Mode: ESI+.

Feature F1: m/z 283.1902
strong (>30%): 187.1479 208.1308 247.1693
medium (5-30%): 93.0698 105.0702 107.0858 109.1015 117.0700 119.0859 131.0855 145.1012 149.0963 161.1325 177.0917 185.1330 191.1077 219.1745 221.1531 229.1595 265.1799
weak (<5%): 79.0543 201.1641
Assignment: Ion formula C16H27O4+; adduct and structure open. Retention 10.1 min. Energy setting: 32.
Peaks:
  m/z 79.0543 C6H7+
  m/z 93.0698 C7H9+
  m/z 105.0702 C8H9+
  m/z 107.0858 C8H11+
  m/z 109.1015 C8H13+
  m/z 117.0700 C9H9+
  m/z 119.0859 C9H11+
  m/z 131.0855 C10H11+
  m/z 145.1012 C11H13+
  m/z 149.0963 C10H13O+
  m/z 161.1325 C12H17+
  m/z 185.1330 C14H17+
  m/z 187.1479 C14H19+
  m/z 201.1641 C15H21+
  m/z 219.1745 C15H23O+
  m/z 221.1531 C14H21O2+
  m/z 229.1595 C16H21O+
  m/z 247.1693 C16H23O2+
  m/z 265.1799 C16H25O3+

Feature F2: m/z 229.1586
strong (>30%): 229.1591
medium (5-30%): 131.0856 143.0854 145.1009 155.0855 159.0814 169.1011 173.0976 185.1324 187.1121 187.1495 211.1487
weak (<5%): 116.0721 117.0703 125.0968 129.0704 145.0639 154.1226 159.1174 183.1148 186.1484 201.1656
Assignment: Ion formula C16H21O+; adduct and structure open. Retention 10.1 min. Energy setting: 32.
Peaks:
  m/z 117.0703 C9H9+
  m/z 125.0968 C8H13O+
  m/z 129.0704 C10H9+
  m/z 131.0856 C10H11+
  m/z 143.0854 C11H11+
  m/z 145.1009 C11H13+
  m/z 155.0855 C12H11+
  m/z 159.0814 C11H11O+
  m/z 159.1174 C12H15+
  m/z 169.1011 C13H13+
  m/z 185.1324 C14H17+
  m/z 187.1121 C13H15O+
  m/z 211.1487 C16H19+
  m/z 229.1591 C16H21O+ precursor

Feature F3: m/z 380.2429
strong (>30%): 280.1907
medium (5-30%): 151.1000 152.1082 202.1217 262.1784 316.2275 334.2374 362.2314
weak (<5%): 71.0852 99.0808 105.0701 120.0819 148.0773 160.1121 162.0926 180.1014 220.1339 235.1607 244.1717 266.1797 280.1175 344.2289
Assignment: Ion formula C21H34NO5+; adduct and structure open. Retention 10.1 min. Energy setting: 32.
Peaks:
  m/z 105.0701 C8H9+
  m/z 280.1907 C16H26NO3+
  m/z 316.2275 C20H30NO2+
  m/z 334.2374 C20H32NO3+

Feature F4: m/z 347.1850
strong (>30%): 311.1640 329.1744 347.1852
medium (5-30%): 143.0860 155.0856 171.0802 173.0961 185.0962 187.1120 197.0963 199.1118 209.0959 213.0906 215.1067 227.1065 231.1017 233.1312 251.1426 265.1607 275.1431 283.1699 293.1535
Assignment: Ion formula C20H27O5+; adduct and structure open. Retention 10.1 min. Energy setting: 32.
Peaks:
  m/z 143.0860 C11H11+
  m/z 155.0856 C12H11+
  m/z 171.0802 C12H11O+
  m/z 173.0961 C12H13O+
  m/z 185.0962 C13H13O+
  m/z 187.1120 C13H15O+
  m/z 197.0963 C14H13O+
  m/z 199.1118 C14H15O+
  m/z 213.0906 C14H13O2+
  m/z 215.1067 C14H15O2+
  m/z 227.1065 C15H15O2+
  m/z 231.1017 C14H15O3+
  m/z 251.1426 C18H19O+
  m/z 275.1431 C20H19O+
  m/z 283.1699 C19H23O2+
  m/z 293.1535 C20H21O2+
  m/z 311.1640 C20H23O3+
  m/z 329.1744 C20H25O4+
  m/z 347.1852 C20H27O5+ precursor

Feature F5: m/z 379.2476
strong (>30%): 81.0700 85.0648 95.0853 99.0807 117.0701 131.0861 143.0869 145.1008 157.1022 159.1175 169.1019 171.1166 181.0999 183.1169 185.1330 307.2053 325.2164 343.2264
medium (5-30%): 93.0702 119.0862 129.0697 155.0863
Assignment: Ion formula C22H35O5+; adduct and structure open. Retention 10.1 min. Energy setting: 32.
Peaks:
  m/z 81.0700 C6H9+
  m/z 85.0648 C5H9O+
  m/z 93.0702 C7H9+
  m/z 95.0853 C7H11+
  m/z 99.0807 C6H11O+
  m/z 117.0701 C9H9+
  m/z 119.0862 C9H11+
  m/z 129.0697 C10H9+
  m/z 131.0861 C10H11+
  m/z 145.1008 C11H13+
  m/z 155.0863 C12H11+
  m/z 157.1022 C12H13+
  m/z 159.1175 C12H15+
  m/z 169.1019 C13H13+
  m/z 171.1166 C13H15+
  m/z 183.1169 C14H15+
  m/z 185.1330 C14H17+
  m/z 307.2053 C22H27O+
  m/z 325.2164 C22H29O2+
  m/z 343.2264 C22H31O3+

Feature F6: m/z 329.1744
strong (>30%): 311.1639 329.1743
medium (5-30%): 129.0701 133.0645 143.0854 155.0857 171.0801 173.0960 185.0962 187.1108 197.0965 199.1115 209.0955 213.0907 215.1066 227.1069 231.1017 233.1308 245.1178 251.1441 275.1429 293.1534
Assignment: Ion formula C20H25O4+; adduct and structure open. Retention 10.1 min. Energy setting: 32.
Peaks:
  m/z 129.0701 C10H9+
  m/z 133.0645 C9H9O+
  m/z 143.0854 C11H11+
  m/z 155.0857 C12H11+
  m/z 171.0801 C12H11O+
  m/z 173.0960 C12H13O+
  m/z 185.0962 C13H13O+
  m/z 197.0965 C14H13O+
  m/z 199.1115 C14H15O+
  m/z 209.0955 C15H13O+
  m/z 213.0907 C14H13O2+
  m/z 215.1066 C14H15O2+
  m/z 227.1069 C15H15O2+
  m/z 231.1017 C14H15O3+
  m/z 245.1178 C15H17O3+
  m/z 251.1441 C18H19O+
  m/z 275.1429 C20H19O+
  m/z 293.1534 C20H21O2+
  m/z 311.1639 C20H23O3+
  m/z 329.1743 C20H25O4+ precursor

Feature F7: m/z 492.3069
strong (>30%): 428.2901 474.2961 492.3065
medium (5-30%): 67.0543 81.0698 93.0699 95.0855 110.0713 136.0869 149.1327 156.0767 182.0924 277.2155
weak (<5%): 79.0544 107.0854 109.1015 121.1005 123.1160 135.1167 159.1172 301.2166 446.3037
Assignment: Ion formula C26H42N3O6+; adduct and structure open. Retention 10.1 min. Energy setting: 32.
Peaks:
  m/z 67.0543 C5H7+
  m/z 81.0698 C6H9+
  m/z 93.0699 C7H9+
  m/z 95.0855 C7H11+
  m/z 110.0713 C5H8N3+
  m/z 136.0869 C7H10N3+
  m/z 149.1327 C11H17+
  m/z 156.0767 C6H10N3O2+
  m/z 182.0924 C8H12N3O2+
  m/z 277.2155 C18H29O2+
  m/z 428.2901 C25H38N3O3+
  m/z 474.2961 C26H40N3O5+
  m/z 492.3065 C26H42N3O6+ precursor

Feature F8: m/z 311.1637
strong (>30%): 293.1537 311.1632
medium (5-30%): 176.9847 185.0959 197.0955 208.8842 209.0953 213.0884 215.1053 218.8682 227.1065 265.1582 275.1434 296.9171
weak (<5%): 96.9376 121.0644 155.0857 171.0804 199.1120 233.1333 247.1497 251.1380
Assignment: Ion formula C20H23O3+; adduct and structure open. Retention 10.1 min. Energy setting: 32.
Peaks:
  m/z 121.0644 C8H9O+
  m/z 155.0857 C12H11+
  m/z 171.0804 C12H11O+
  m/z 185.0959 C13H13O+
  m/z 197.0955 C14H13O+
  m/z 199.1120 C14H15O+
  m/z 209.0953 C15H13O+
  m/z 227.1065 C15H15O2+
  m/z 233.1333 C18H17+
  m/z 265.1582 C19H21O+
  m/z 275.1434 C20H19O+
  m/z 293.1537 C20H21O2+
  m/z 311.1632 C20H23O3+ precursor

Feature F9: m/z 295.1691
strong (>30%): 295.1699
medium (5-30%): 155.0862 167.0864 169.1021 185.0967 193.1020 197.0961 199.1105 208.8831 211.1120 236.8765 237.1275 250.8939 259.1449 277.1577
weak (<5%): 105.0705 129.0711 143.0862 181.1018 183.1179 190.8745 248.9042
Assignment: Ion formula C20H23O2+; adduct and structure open. Retention 10.2 min. Energy setting: 32.
Peaks:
  m/z 105.0705 C8H9+
  m/z 143.0862 C11H11+
  m/z 155.0862 C12H11+
  m/z 167.0864 C13H11+
  m/z 169.1021 C13H13+
  m/z 181.1018 C14H13+
  m/z 183.1179 C14H15+
  m/z 185.0967 C13H13O+
  m/z 193.1020 C15H13+
  m/z 197.0961 C14H13O+
  m/z 211.1120 C15H15O+
  m/z 237.1275 C17H17O+
  m/z 295.1699 C20H23O2+ precursor

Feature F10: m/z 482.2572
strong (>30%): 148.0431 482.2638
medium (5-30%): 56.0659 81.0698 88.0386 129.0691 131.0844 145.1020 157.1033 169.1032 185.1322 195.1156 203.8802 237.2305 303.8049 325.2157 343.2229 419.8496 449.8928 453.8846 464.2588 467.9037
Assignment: No confident match or formula. Retention 10.2 min. Energy setting: 32.

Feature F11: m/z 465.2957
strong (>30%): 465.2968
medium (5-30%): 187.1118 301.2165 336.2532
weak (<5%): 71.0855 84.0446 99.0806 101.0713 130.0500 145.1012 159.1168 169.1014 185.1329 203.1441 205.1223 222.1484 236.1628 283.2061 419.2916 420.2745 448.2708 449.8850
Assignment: Tentative composition C25H41N2O6+. Retention 10.3 min. Energy setting: 32.
Peaks:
  m/z 71.0855 C5H11+
  m/z 84.0446 C4H6NO+
  m/z 99.0806 C6H11O+
  m/z 101.0713 C4H9N2O+
  m/z 130.0500 C5H8NO3+
  m/z 145.1012 C11H13+
  m/z 159.1168 C12H15+
  m/z 169.1014 C13H13+
  m/z 185.1329 C14H17+
  m/z 187.1118 C13H15O+
  m/z 203.1441 C14H19O+
  m/z 205.1223 C13H17O2+
  m/z 222.1484 C13H20NO2+
  m/z 283.2061 C20H27O+
  m/z 301.2165 C20H29O2+
  m/z 336.2532 C20H34NO3+
  m/z 419.2916 C24H39N2O4+
  m/z 420.2745 C24H38NO5+
  m/z 448.2708 C25H38NO6+
  m/z 465.2968 C25H41N2O6+ precursor

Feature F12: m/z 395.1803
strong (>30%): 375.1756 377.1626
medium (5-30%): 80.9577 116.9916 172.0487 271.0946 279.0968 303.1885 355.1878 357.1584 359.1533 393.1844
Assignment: No confident match or formula. Retention 10.3 min. Energy setting: 32.

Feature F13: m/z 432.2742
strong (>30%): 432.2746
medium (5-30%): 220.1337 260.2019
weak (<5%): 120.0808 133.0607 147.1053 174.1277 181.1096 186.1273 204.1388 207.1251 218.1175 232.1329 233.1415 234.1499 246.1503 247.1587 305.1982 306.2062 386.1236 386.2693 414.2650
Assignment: Tentative composition C25H38NO5+. Retention 10.4 min. Energy setting: 32.
Peaks:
  m/z 120.0808 C8H10N+
  m/z 147.1053 C10H13N+•
  m/z 174.1277 C12H16N+
  m/z 181.1096 C10H15NO2+•
  m/z 186.1273 C13H16N+
  m/z 204.1388 C13H18NO+
  m/z 207.1251 C12H17NO2+•
  m/z 218.1175 C13H16NO2+
  m/z 220.1337 C13H18NO2+
  m/z 232.1329 C14H18NO2+
  m/z 233.1415 C14H19NO2+•
  m/z 234.1499 C14H20NO2+
  m/z 260.2019 C17H26NO+
  m/z 305.1982 C18H27NO3+•
  m/z 306.2062 C18H28NO3+
  m/z 386.2693 C24H36NO3+
  m/z 414.2650 C25H36NO4+
  m/z 432.2746 C25H38NO5+ precursor

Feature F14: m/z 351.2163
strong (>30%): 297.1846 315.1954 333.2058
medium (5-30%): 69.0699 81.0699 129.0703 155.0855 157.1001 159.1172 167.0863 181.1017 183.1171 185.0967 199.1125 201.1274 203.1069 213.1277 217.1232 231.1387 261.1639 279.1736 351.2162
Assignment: Ion C20H31O5+, likely [M+H]+ of C20H30O5; structure open. Retention 10.4 min. Energy setting: 32.
Peaks:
  m/z 69.0699 C5H9+
  m/z 81.0699 C6H9+
  m/z 129.0703 C10H9+
  m/z 155.0855 C12H11+
  m/z 159.1172 C12H15+
  m/z 167.0863 C13H11+
  m/z 181.1017 C14H13+
  m/z 183.1171 C14H15+
  m/z 185.0967 C13H13O+
  m/z 201.1274 C14H17O+
  m/z 203.1069 C13H15O2+
  m/z 217.1232 C14H17O2+
  m/z 231.1387 C15H19O2+
  m/z 261.1639 C20H21+
  m/z 279.1736 C20H23O+
  m/z 297.1846 C20H25O2+
  m/z 315.1954 C20H27O3+
  m/z 333.2058 C20H29O4+
  m/z 351.2162 C20H31O5+ precursor

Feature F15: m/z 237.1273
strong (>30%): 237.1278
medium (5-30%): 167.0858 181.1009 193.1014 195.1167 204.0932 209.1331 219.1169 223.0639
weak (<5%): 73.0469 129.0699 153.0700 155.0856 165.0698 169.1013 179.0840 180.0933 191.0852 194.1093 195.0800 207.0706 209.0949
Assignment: Ion formula C17H17O+; adduct and structure open. Retention 10.4 min. Energy setting: 32.
Peaks:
  m/z 129.0699 C10H9+
  m/z 153.0700 C12H9+
  m/z 155.0856 C12H11+
  m/z 165.0698 C13H9+
  m/z 167.0858 C13H11+
  m/z 169.1013 C13H13+
  m/z 180.0933 C14H12+•
  m/z 181.1009 C14H13+
  m/z 191.0852 C15H11+
  m/z 193.1014 C15H13+
  m/z 194.1093 C15H14+•
  m/z 195.0800 C14H11O+
  m/z 195.1167 C15H15+
  m/z 204.0932 C16H12+•
  m/z 209.1331 C16H17+
  m/z 219.1169 C17H15+
  m/z 237.1278 C17H17O+ precursor

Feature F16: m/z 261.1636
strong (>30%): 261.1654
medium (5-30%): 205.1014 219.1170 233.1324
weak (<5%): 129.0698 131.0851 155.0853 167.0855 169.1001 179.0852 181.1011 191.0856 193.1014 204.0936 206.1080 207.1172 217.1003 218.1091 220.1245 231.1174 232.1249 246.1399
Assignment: Ion formula C20H21+; adduct and structure open. Retention 10.4 min. Energy setting: 32.
Peaks:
  m/z 129.0698 C10H9+
  m/z 131.0851 C10H11+
  m/z 155.0853 C12H11+
  m/z 167.0855 C13H11+
  m/z 179.0852 C14H11+
  m/z 181.1011 C14H13+
  m/z 191.0856 C15H11+
  m/z 193.1014 C15H13+
  m/z 204.0936 C16H12+•
  m/z 205.1014 C16H13+
  m/z 207.1172 C16H15+
  m/z 218.1091 C17H14+•
  m/z 219.1170 C17H15+
  m/z 220.1245 C17H16+•
  m/z 231.1174 C18H15+
  m/z 232.1249 C18H16+•
  m/z 233.1324 C18H17+
  m/z 246.1399 C19H18+•
  m/z 261.1654 C20H21+ precursor

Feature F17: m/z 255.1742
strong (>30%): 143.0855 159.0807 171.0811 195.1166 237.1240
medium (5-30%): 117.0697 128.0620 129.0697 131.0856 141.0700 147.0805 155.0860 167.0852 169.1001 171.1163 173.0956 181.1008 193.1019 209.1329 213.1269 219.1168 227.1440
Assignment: Ion formula C18H23O+; adduct and structure open. This ion alone may not settle the call. Retention 10.4 min. Energy setting: 32.
Peaks:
  m/z 117.0697 C9H9+
  m/z 128.0620 C10H8+•
  m/z 129.0697 C10H9+
  m/z 131.0856 C10H11+
  m/z 141.0700 C11H9+
  m/z 143.0855 C11H11+
  m/z 147.0805 C10H11O+
  m/z 155.0860 C12H11+
  m/z 159.0807 C11H11O+
  m/z 167.0852 C13H11+
  m/z 171.0811 C12H11O+
  m/z 171.1163 C13H15+
  m/z 173.0956 C12H13O+
  m/z 181.1008 C14H13+
  m/z 193.1019 C15H13+
  m/z 195.1166 C15H15+
  m/z 209.1329 C16H17+
  m/z 213.1269 C15H17O+
  m/z 227.1440 C16H19O+

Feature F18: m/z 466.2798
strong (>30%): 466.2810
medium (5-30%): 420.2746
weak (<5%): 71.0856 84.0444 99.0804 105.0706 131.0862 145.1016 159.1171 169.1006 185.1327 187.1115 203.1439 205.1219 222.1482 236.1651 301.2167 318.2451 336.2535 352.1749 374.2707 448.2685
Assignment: Ion formula C25H40NO7+; adduct and structure open. Retention 10.4 min. Energy setting: 32.
Peaks:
  m/z 71.0856 C5H11+
  m/z 84.0444 C4H6NO+
  m/z 99.0804 C6H11O+
  m/z 105.0706 C8H9+
  m/z 131.0862 C10H11+
  m/z 145.1016 C11H13+
  m/z 159.1171 C12H15+
  m/z 169.1006 C13H13+
  m/z 185.1327 C14H17+
  m/z 187.1115 C13H15O+
  m/z 203.1439 C14H19O+
  m/z 205.1219 C13H17O2+
  m/z 222.1482 C13H20NO2+
  m/z 236.1651 C14H22NO2+
  m/z 301.2167 C20H29O2+
  m/z 336.2535 C20H34NO3+
  m/z 352.1749 C18H26NO6+
  m/z 374.2707 C23H36NO3+
  m/z 420.2746 C24H38NO5+
  m/z 448.2685 C25H38NO6+
  m/z 466.2810 C25H40NO7+ precursor

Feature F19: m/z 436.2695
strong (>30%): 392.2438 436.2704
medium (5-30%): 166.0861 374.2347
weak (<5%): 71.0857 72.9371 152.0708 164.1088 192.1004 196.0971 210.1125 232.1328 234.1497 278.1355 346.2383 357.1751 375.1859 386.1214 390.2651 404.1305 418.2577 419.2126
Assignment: Ion formula C24H38NO6+; adduct and structure open. Retention 10.5 min. Energy setting: 32.
Peaks:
  m/z 71.0857 C5H11+
  m/z 152.0708 C8H10NO2+
  m/z 166.0861 C9H12NO2+
  m/z 196.0971 C10H14NO3+
  m/z 210.1125 C11H16NO3+
  m/z 232.1328 C14H18NO2+
  m/z 234.1497 C14H20NO2+
  m/z 346.2383 C21H32NO3+
  m/z 390.2651 C23H36NO4+
  m/z 392.2438 C22H34NO5+
  m/z 418.2577 C24H36NO5+
  m/z 436.2704 C24H38NO6+ precursor

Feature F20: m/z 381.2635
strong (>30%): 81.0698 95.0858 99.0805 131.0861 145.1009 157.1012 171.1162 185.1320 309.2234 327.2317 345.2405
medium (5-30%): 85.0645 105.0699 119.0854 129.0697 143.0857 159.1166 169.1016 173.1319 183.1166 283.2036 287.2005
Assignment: Ion formula C22H37O5+; adduct and structure open. Retention 10.5 min. Energy setting: 32.
Peaks:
  m/z 81.0698 C6H9+
  m/z 85.0645 C5H9O+
  m/z 95.0858 C7H11+
  m/z 99.0805 C6H11O+
  m/z 105.0699 C8H9+
  m/z 119.0854 C9H11+
  m/z 129.0697 C10H9+
  m/z 131.0861 C10H11+
  m/z 143.0857 C11H11+
  m/z 145.1009 C11H13+
  m/z 157.1012 C12H13+
  m/z 159.1166 C12H15+
  m/z 169.1016 C13H13+
  m/z 171.1162 C13H15+
  m/z 173.1319 C13H17+
  m/z 183.1166 C14H15+
  m/z 185.1320 C14H17+
  m/z 287.2005 C19H27O2+
  m/z 327.2317 C22H31O2+

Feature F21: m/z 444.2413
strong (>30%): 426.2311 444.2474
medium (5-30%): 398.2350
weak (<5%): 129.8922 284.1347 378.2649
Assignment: Ion formula C22H38NO6S+; adduct and structure open. Retention 10.5 min. Energy setting: 32.
Peaks:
  m/z 398.2350 C21H36NO4S+
  m/z 426.2311 C22H36NO5S+

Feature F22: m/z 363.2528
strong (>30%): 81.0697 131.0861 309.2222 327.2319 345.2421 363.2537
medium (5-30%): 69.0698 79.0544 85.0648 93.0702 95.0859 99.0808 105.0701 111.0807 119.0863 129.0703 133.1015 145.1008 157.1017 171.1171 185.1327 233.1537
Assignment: Level 3: related to the [M+H]+ ion of Alfaxalone, CC(=O)C1CCC2C3CCC4CC(O)CCC4(C)C3C(=O)CC12C, with +CH2O (+30.0106 Da). So [M+H]+ of C22H34O4. The formula is firmer than the structure. Retention 10.5 min. Energy setting: 32.
Peaks:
  m/z 69.0698 C5H9+
  m/z 79.0544 C6H7+
  m/z 81.0697 C6H9+
  m/z 85.0648 C5H9O+
  m/z 93.0702 C7H9+
  m/z 95.0859 C7H11+
  m/z 99.0808 C6H11O+
  m/z 105.0701 C8H9+
  m/z 111.0807 C7H11O+
  m/z 119.0863 C9H11+
  m/z 131.0861 C10H11+
  m/z 133.1015 C10H13+
  m/z 145.1008 C11H13+
  m/z 157.1017 C12H13+
  m/z 171.1171 C13H15+
  m/z 185.1327 C14H17+
  m/z 309.2222 C22H29O+
  m/z 327.2319 C22H31O2+
  m/z 345.2421 C22H33O3+
  m/z 363.2537 C22H35O4+ precursor

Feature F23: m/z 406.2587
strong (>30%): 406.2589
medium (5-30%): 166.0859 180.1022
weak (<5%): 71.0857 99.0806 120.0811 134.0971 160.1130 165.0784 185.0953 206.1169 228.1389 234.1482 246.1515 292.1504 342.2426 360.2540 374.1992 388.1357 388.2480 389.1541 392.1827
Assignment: Tentative composition C23H36NO5+. Retention 10.5 min. Energy setting: 32.
Peaks:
  m/z 71.0857 C5H11+
  m/z 99.0806 C6H11O+
  m/z 120.0811 C8H10N+
  m/z 134.0971 C9H12N+
  m/z 160.1130 C11H14N+
  m/z 166.0859 C9H12NO2+
  m/z 180.1022 C10H14NO2+
  m/z 185.0953 C13H13O+
  m/z 206.1169 C12H16NO2+
  m/z 228.1389 C15H18NO+
  m/z 234.1482 C14H20NO2+
  m/z 342.2426 C22H32NO2+
  m/z 360.2540 C22H34NO3+
  m/z 388.2480 C23H34NO4+
  m/z 406.2589 C23H36NO5+ precursor

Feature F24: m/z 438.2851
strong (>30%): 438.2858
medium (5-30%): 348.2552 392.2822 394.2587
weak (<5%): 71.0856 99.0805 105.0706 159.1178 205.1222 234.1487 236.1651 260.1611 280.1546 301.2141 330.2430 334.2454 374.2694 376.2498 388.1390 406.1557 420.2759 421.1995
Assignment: Ion formula C24H40NO6+; adduct and structure open. Likely class: Carboxylic acids and derivatives. Retention 10.5 min. Energy setting: 32.
Peaks:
  m/z 71.0856 C5H11+
  m/z 99.0805 C6H11O+
  m/z 159.1178 C12H15+
  m/z 205.1222 C13H17O2+
  m/z 234.1487 C14H20NO2+
  m/z 236.1651 C14H22NO2+
  m/z 280.1546 C15H22NO4+
  m/z 330.2430 C21H32NO2+
  m/z 374.2694 C23H36NO3+
  m/z 376.2498 C22H34NO4+
  m/z 394.2587 C22H36NO5+
  m/z 420.2759 C24H38NO5+
  m/z 438.2858 C24H40NO6+ precursor

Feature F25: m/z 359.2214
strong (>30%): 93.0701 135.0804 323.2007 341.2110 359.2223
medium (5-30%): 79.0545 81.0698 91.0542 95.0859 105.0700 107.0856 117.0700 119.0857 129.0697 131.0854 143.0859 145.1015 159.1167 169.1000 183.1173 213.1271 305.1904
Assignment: Ion formula C22H31O4+; adduct and structure open. Retention 10.6 min. Energy setting: 32.
Peaks:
  m/z 79.0545 C6H7+
  m/z 81.0698 C6H9+
  m/z 91.0542 C7H7+
  m/z 93.0701 C7H9+
  m/z 95.0859 C7H11+
  m/z 105.0700 C8H9+
  m/z 107.0856 C8H11+
  m/z 117.0700 C9H9+
  m/z 119.0857 C9H11+
  m/z 129.0697 C10H9+
  m/z 131.0854 C10H11+
  m/z 135.0804 C9H11O+
  m/z 143.0859 C11H11+
  m/z 145.1015 C11H13+
  m/z 159.1167 C12H15+
  m/z 183.1173 C14H15+
  m/z 213.1271 C15H17O+
  m/z 305.1904 C22H25O+
  m/z 323.2007 C22H27O2+
  m/z 341.2110 C22H29O3+
  m/z 359.2223 C22H31O4+ precursor

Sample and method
MS platform: Thermo Q Exactive HF-X Orbitrap
Run type: pooled QC
Sample: chromatography: Reversed phase; Acquity UPLC HSS T3 C18 (100 x 2.1mm, 1.8um); material: Seminal plasma
Data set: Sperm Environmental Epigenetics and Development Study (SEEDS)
